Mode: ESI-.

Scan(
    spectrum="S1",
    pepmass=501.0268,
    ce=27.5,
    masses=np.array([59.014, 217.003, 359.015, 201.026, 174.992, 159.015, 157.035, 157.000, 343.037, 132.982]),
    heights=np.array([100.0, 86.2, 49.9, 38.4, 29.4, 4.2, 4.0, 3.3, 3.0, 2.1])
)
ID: Unassigned.

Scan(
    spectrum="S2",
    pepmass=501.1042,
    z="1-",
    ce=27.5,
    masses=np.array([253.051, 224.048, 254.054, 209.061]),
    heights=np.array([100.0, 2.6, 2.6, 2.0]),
    ann=["C15H9O4-", "", "", ""]
)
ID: Likely formula C24H22O12 ([M-H]-, ion C24H21O12-).
Ranked candidates for C24H22O12 [M-H]-: O=C(O)CC(=O)OCC1OC(Oc2cc(O)c3c(=O)c(-c4ccccc4)coc3c2)C(O)C(O)C1O (0.06); Malonyldaidzin, O=C(O)CC(=O)OCC1OC(Oc2ccc3c(=O)c(-c4ccc(O)cc4)coc3c2)C(O)C(O)C1O (0.05); O=C(O)CC(=O)OCC1OC(Oc2cccc3c(=O)c(-c4ccc(O)cc4)coc23)C(O)C(O)C1O (0.04); something else (0.85)

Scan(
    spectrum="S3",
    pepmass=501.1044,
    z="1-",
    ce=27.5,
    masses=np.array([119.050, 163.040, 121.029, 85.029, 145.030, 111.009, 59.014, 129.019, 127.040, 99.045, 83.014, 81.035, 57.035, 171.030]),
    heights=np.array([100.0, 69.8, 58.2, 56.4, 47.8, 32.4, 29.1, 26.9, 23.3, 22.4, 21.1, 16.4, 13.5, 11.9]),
    ann=["C8H7O-", "C9H7O3-", "C7H5O2-", "C4H5O2-", "C9H5O2-", "C5H3O3-", "C2H3O2-", "C5H5O4-", "C6H7O3-", "C5H7O2-", "C4H3O2-", "C5H5O-", "C3H5O-", "C7H7O5-"]
)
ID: Likely formula C24H22O12 ([M-H]-, ion C24H21O12-).

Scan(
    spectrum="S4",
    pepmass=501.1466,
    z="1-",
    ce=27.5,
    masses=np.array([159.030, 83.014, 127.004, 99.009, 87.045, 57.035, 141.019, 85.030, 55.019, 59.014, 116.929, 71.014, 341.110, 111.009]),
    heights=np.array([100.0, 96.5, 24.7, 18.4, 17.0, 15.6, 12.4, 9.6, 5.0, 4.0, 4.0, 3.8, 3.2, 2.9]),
    ann=["C6H7O5-", "C4H3O2-", "C5H3O4-", "C4H3O3-", "C4H7O2-", "C3H5O-", "C6H5O4-", "C4H5O2-", "C3H3O-", "C2H3O2-", "", "", "", ""]
)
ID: Ion formula C18H29O16-; adduct and structure open.

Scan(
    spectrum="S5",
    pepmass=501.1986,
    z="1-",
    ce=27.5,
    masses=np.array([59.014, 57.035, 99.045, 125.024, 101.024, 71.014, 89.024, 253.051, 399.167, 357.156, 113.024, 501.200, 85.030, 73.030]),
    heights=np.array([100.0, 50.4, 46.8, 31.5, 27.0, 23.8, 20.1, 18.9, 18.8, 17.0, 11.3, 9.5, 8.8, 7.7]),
    ann=["C2H3O2-", "C3H5O-", "C5H7O2-", "C6H5O3-", "C4H5O3-", "C3H3O2-", "C3H5O3-", "C15H9O4-", "C19H27O9-", "C17H25O8-", "C5H5O3-", "precursor", "C4H5O2-", "C3H5O2-"]
)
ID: Likely formula C23H34O12 ([M-H]-, ion C23H33O12-).

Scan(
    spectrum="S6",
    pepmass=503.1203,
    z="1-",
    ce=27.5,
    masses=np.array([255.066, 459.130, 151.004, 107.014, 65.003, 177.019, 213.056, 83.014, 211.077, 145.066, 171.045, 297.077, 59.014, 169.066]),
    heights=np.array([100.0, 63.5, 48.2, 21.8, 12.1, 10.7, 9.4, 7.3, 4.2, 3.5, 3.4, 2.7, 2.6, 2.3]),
    ann=["C15H11O4-", "C23H23O10- (CO2 lost)", "", "", "C4HO-", "C9H5O4-", "C13H9O3-", "C4H3O2-", "C14H11O2-", "", "", "", "", ""]
)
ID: Likely formula C24H24O12 ([M-H]-, ion C24H23O12-).
Ranked candidates for C24H24O12 [M-H]-: O=C(O)CC(=O)OCC1OC(Oc2cc(O)c3c(c2)OC(c2ccccc2)CC3=O)C(O)C(O)C1O (in silico) (0.13); something else (0.87)

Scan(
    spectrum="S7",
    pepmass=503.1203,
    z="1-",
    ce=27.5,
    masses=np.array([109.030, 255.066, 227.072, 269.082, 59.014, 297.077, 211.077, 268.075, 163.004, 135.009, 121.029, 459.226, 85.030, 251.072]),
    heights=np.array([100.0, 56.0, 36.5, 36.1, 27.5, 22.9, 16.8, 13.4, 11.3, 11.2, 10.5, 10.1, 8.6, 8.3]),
    ann=["C6H5O2-", "C15H11O4-", "C14H11O3-", "C16H13O4-", "C2H3O2-", "C17H13O5-", "C14H11O2-", "C16H12O4-•", "", "", "C7H5O2-", "", "C4H5O2-", ""]
)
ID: Likely formula C24H24O12 ([M-H]-, ion C24H23O12-).

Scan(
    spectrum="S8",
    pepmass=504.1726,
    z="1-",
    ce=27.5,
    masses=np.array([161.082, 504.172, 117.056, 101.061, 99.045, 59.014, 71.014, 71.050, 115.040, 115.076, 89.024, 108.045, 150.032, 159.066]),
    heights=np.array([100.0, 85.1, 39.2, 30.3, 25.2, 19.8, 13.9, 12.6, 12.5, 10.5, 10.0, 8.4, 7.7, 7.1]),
    ann=["C7H13O4-", "precursor", "C5H9O3-", "C5H9O2-", "C5H7O2-", "C2H3O2-", "C3H3O2-", "C4H7O-", "C5H7O3-", "C6H11O2-", "C3H5O3-", "C6H6NO-", "", "C7H11O4-"]
)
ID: The ion is best explained as C21H30NO13-.

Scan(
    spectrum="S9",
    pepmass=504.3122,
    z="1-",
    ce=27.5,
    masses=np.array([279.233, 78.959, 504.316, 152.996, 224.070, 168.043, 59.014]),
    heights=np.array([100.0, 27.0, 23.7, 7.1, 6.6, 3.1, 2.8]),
    ann=["C18H31O2-", "O3P-", "", "C3H6O5P-", "C7H15NO5P-", "", ""]
)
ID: Likely formula C25H48NO7P ([M-H]-, ion C25H47NO7P-).
Ranked candidates for C25H48NO7P [M-H]-: CCCCCC=CCC=CCCCCCCCC(=O)OCC(O)COP(=O)(O)OCCN(C)C (in silico) (0.13); CCCCCC=CCC=CCCCCCCCC(=O)OC(CO)COP(=O)(O)OCCN(C)C (0.13); something else (0.74)

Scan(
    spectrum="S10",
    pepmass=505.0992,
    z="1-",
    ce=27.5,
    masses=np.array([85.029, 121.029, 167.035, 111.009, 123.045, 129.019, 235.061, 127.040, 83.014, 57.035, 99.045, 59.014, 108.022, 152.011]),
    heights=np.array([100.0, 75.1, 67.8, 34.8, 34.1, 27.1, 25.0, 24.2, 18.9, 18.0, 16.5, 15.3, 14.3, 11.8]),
    ann=["C4H5O2-", "C7H5O2-", "C8H7O4-", "C5H3O3-", "C7H7O2-", "C5H5O4-", "C12H11O5-", "C6H7O3-", "C4H3O2-", "C3H5O-", "C5H7O2-", "C2H3O2-", "C6H4O2-•", "C7H4O4-•"]
)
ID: Likely formula C23H22O13 ([M-H]-, ion C23H21O13-).

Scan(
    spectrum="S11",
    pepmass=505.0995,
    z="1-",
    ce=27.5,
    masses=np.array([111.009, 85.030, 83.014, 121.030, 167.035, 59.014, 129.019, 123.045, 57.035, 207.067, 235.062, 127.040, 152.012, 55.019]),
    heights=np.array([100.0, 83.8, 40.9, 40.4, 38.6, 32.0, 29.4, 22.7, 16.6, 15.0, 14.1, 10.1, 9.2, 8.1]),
    ann=["C5H3O3-", "C4H5O2-", "C4H3O2-", "C7H5O2-", "C8H7O4-", "C2H3O2-", "C5H5O4-", "C7H7O2-", "C3H5O-", "C11H11O4-", "C12H11O5-", "C6H7O3-", "", "C3H3O-"]
)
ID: Likely formula C23H22O13 ([M-H]-, ion C23H21O13-).

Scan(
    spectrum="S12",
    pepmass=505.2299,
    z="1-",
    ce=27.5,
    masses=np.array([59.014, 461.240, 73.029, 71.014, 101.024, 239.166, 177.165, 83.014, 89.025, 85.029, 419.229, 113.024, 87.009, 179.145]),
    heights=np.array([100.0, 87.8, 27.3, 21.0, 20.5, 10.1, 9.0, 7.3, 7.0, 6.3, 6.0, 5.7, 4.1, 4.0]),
    ann=["C2H3O2-", "C22H37O10- (CO2 lost)", "C3H5O2-", "C3H3O2-", "C4H5O3-", "C14H23O3-", "C13H21-", "C4H3O2-", "C3H5O3-", "C4H5O2-", "C20H35O9- (C3H2O3 lost)", "C5H5O3-", "C3H3O3-", "C12H19O-"]
)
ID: Formula only (level 4): C22H36O10, [M+HCOO]-.

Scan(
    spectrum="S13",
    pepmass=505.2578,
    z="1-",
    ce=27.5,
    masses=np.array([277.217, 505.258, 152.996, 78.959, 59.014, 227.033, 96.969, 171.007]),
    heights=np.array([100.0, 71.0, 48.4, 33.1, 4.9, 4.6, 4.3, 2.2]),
    ann=["C18H29O2-", "precursor", "C3H6O5P-", "O3P-", "C2H3O2-", "C6H12O7P-", "H2O4P-", ""]
)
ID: lysophosphatidylglycerol; LPG 18:3; C24H43O9P; [M-H]-.

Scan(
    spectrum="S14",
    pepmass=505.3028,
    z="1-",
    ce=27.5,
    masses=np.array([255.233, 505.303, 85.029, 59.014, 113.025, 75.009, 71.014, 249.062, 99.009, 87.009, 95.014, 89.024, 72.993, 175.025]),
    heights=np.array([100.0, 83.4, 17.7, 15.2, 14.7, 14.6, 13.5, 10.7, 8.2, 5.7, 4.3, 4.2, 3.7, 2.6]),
    ann=["C16H31O2-", "precursor", "C4H5O2-", "C2H3O2-", "C5H5O3-", "C2H3O3-", "C3H3O2-", "C9H13O8-", "C4H3O3-", "C3H3O3-", "C5H3O2-", "C3H5O3-", "", ""]
)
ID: Likely formula C25H46O10 ([M-H]-, ion C25H45O10-). Likely class: Fatty Acyls.
Ranked candidates for C25H46O10 [M-H]-: CCCCCCCCCCCCCCCC(=O)OCC(O)COC1OC(C(=O)O)C(O)C(O)C1O (in silico) (0.09); CCCCCCCCCCCCCCCC(=O)OCC(CO)OC1OC(C(=O)O)C(O)C(O)C1O (in silico) (0.05); something else (0.86)

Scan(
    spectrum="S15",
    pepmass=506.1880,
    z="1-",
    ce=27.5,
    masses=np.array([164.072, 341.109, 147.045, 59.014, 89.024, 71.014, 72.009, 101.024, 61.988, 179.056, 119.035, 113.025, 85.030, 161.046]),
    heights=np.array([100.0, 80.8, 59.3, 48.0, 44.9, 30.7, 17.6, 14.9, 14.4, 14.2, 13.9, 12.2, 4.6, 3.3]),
    ann=["C9H10NO2-", "C12H21O11-", "C9H7O2-", "C2H3O2-", "C3H5O3-", "C3H3O2-", "C2H2NO2-", "C4H5O3-", "", "C6H11O6-", "C4H7O4-", "C5H5O3-", "C4H5O2-", ""]
)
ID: Formula only (level 4): ion C21H32NO13-; adduct uncertain.

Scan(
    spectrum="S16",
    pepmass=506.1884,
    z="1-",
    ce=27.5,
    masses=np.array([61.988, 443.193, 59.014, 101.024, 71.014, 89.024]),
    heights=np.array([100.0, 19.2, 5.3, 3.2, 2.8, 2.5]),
    ann=["", "", "C2H3O2-", "", "", ""]
)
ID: Precursor ion composition C21H32NO13-; no structure assigned.

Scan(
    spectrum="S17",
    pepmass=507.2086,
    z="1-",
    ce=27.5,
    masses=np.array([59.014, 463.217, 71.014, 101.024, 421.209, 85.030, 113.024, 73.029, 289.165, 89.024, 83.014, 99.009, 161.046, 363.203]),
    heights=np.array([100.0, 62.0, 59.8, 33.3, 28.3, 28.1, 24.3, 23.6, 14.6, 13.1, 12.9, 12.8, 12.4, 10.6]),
    ann=["C2H3O2-", "C21H35O11- (CO2 lost)", "C3H3O2-", "C4H5O3-", "C19H33O10- (C3H2O3 lost)", "C4H5O2-", "C5H5O3-", "C3H5O2-", "C14H25O6-", "C3H5O3-", "C4H3O2-", "C4H3O3-", "C6H9O5-", "C17H31O8-"]
)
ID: Ion formula C22H35O13-; adduct and structure open.

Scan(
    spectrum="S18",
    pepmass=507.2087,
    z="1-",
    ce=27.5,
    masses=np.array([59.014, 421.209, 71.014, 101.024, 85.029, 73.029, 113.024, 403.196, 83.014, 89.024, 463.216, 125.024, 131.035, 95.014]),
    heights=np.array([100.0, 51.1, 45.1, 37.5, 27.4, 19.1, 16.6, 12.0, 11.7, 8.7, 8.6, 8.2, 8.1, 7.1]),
    ann=["C2H3O2-", "C19H33O10- (C3H2O3 lost)", "C3H3O2-", "C4H5O3-", "C4H5O2-", "C3H5O2-", "C5H5O3-", "C19H31O9-", "C4H3O2-", "C3H5O3-", "", "C6H5O3-", "C5H7O4-", "C5H3O2-"]
)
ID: Ion formula C22H35O13-; adduct and structure open.

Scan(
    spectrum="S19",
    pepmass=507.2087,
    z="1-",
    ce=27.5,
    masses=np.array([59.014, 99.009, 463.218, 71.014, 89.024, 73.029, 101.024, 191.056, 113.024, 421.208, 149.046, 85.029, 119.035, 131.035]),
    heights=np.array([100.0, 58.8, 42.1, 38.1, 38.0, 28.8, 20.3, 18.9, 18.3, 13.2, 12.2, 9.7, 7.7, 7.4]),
    ann=["C2H3O2-", "C4H3O3-", "C21H35O11- (CO2 lost)", "C3H3O2-", "C3H5O3-", "C3H5O2-", "C4H5O3-", "C7H11O6-", "C5H5O3-", "", "C5H9O5-", "C4H5O2-", "C4H7O4-", "C5H7O4-"]
)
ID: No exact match. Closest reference: a known compound, CC12CCC(C(OC3OC(COC4OCC(O)(CO)C4O)C(O)C(O)C3O)C1)C(C)(C)O2 ([M+HCOO]- 509.2240), shifted by -2.0157 (-H2). (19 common, 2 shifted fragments) That gives C21H34O11 ([M+HCOO]-). Treat the relationship as a lead only.

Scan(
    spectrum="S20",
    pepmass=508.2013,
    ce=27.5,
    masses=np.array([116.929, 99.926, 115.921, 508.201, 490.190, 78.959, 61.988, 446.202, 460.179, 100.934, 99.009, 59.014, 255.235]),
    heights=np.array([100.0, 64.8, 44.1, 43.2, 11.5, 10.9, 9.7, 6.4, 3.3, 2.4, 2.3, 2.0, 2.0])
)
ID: Not annotated.

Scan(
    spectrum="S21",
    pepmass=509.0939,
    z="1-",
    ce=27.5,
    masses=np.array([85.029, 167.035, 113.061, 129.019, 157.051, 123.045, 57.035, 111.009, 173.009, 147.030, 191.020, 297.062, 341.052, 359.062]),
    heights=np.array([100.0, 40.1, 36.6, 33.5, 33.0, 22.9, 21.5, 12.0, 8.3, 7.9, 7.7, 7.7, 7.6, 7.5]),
    ann=["C4H5O2-", "C8H7O4-", "C6H9O2-", "C5H5O4-", "C7H9O4-", "C7H7O2-", "C3H5O-", "C5H3O3-", "C6H5O6-", "C5H7O5-", "C6H7O7-", "C13H13O8-", "C14H13O10-", "C14H15O11-"]
)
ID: Likely formula C22H22O14 ([M-H]-, ion C22H21O14-).
Ranked candidates for C22H22O14 [M-H]-: COc1cc(C(=O)OC(C(=O)O)C(O)C(O)C(OC(=O)c2ccc(O)c(OC)c2)C(=O)O)ccc1O (in silico) (0.12); COc1cc(C(=O)OC(C(=O)O)C(O)C(OC(=O)c2ccc(O)c(OC)c2)C(O)C(=O)O)ccc1O (in silico) (0.07); something else (0.81)

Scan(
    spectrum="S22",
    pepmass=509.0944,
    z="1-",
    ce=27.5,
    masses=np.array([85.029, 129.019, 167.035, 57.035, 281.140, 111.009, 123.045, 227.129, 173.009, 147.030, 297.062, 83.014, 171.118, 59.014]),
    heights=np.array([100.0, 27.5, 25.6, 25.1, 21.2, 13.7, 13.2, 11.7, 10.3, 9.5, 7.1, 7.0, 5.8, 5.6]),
    ann=["C4H5O2-", "C5H5O4-", "C8H7O4-", "C3H5O-", "", "C5H3O3-", "C7H7O2-", "", "C6H5O6-", "C5H7O5-", "C13H13O8-", "C4H3O2-", "C13H15-", "C2H3O2-"]
)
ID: Likely formula C22H22O14 ([M-H]-, ion C22H21O14-).
Ranked candidates for C22H22O14 [M-H]-: COc1cc(C(=O)OC(C(=O)O)C(O)C(O)C(OC(=O)c2ccc(O)c(OC)c2)C(=O)O)ccc1O (in silico) (0.12); COc1cc(C(=O)OC(C(=O)O)C(O)C(OC(=O)c2ccc(O)c(OC)c2)C(O)C(=O)O)ccc1O (in silico) (0.07); something else (0.81)

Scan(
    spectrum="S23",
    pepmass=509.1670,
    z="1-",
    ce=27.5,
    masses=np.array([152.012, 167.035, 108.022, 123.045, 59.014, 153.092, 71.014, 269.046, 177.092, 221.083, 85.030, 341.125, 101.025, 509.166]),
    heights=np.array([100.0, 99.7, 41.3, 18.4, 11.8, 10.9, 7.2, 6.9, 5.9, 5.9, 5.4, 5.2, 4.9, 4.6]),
    ann=["C7H4O4-•", "C8H7O4-", "C6H4O2-•", "C7H7O2-", "C2H3O2-", "C9H13O2-", "C3H3O2-", "C15H9O5-", "C11H13O2-", "", "C4H5O2-", "C16H21O8-", "C4H5O3-", "precursor"]
)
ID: Likely formula C24H30O12 ([M-H]-, ion C24H29O12-).

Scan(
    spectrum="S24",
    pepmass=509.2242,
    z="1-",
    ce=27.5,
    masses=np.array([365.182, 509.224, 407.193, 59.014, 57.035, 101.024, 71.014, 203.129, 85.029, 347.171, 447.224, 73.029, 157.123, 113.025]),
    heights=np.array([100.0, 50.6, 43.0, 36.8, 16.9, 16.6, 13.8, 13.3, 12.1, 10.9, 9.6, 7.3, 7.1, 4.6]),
    ann=["C16H29O9-", "precursor", "C18H31O10-", "C2H3O2-", "C3H5O-", "C4H5O3-", "C3H3O2-", "C10H19O4-", "C4H5O2-", "C16H27O8-", "C21H35O10- (CH2O3 lost)", "C3H5O2-", "C9H17O2-", "C5H5O3-"]
)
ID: Ion formula C22H37O13-; adduct and structure open.

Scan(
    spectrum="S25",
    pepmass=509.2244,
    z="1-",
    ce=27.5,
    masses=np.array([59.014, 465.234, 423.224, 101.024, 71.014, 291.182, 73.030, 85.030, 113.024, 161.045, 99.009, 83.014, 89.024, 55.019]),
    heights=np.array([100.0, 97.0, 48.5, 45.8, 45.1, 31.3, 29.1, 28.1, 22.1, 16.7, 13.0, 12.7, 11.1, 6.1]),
    ann=["C2H3O2-", "C21H37O11- (CO2 lost)", "C19H35O10- (C3H2O3 lost)", "C4H5O3-", "C3H3O2-", "C14H27O6-", "C3H5O2-", "C4H5O2-", "C5H5O3-", "C6H9O5-", "C4H3O3-", "C4H3O2-", "C3H5O3-", "C3H3O-"]
)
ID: Likely formula C22H38O13 ([M-H]-, ion C22H37O13-).

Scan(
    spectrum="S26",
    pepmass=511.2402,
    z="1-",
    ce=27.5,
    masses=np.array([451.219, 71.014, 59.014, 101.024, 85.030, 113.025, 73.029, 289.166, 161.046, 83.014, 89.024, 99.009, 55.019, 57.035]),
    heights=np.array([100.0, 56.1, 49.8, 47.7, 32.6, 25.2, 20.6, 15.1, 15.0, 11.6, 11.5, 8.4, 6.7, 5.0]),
    ann=["C20H35O11- (C2H4O2 lost)", "C3H3O2-", "C2H3O2-", "C4H5O3-", "C4H5O2-", "C5H5O3-", "C3H5O2-", "C14H25O6-", "C6H9O5-", "C4H3O2-", "C3H5O3-", "C4H3O3-", "C3H3O-", "C3H5O-"]
)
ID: Ion formula C22H39O13-; adduct and structure open.

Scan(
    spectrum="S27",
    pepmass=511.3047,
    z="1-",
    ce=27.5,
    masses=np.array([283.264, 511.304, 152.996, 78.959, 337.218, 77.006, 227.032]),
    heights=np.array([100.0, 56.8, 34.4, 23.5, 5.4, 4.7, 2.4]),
    ann=["C18H35O2-", "precursor", "C3H6O5P-", "O3P-", "", "", ""]
)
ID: lysophosphatidylglycerol; LPG 18:0; C24H49O9P; [M-H]-.

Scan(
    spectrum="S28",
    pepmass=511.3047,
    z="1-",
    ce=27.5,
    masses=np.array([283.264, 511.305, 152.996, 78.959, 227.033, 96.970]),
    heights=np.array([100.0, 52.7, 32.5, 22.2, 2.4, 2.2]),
    ann=["C18H35O2-", "precursor", "C3H6O5P-", "O3P-", "", ""]
)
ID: [M-H]- of LPG 18:0, C24H49O9P (rule-based lipid annotation).

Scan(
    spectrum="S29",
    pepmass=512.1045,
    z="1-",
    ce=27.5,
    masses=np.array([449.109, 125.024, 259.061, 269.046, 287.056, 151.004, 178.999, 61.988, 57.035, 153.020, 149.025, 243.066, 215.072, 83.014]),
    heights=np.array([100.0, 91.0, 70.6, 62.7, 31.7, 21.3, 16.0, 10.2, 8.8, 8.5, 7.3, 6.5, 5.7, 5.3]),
    ann=["", "C6H5O3-", "C14H11O5-", "C15H9O5-", "C15H11O6-", "", "", "", "C3H5O-", "C7H5O4-", "C8H5O3-", "C14H11O4-", "C13H11O3-", "C4H3O2-"]
)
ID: Precursor ion composition C21H22NO14-; no structure assigned.

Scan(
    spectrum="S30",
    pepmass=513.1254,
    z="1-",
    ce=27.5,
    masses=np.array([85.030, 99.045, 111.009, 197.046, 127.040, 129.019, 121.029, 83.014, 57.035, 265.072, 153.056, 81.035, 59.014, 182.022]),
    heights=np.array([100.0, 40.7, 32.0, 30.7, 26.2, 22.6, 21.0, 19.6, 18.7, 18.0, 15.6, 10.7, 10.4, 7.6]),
    ann=["C4H5O2-", "C5H7O2-", "C5H3O3-", "C9H9O5-", "C6H7O3-", "C5H5O4-", "C7H5O2-", "C4H3O2-", "C3H5O-", "C13H13O6-", "C8H9O3-", "C5H5O-", "C2H3O2-", ""]
)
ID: Ion formula probably C22H25O14-.

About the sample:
Study organism: Glycine max
MS platform: Q Exactive
Dataset: Reference metabolome of Glycine max, several tissues, redundant spectra removed
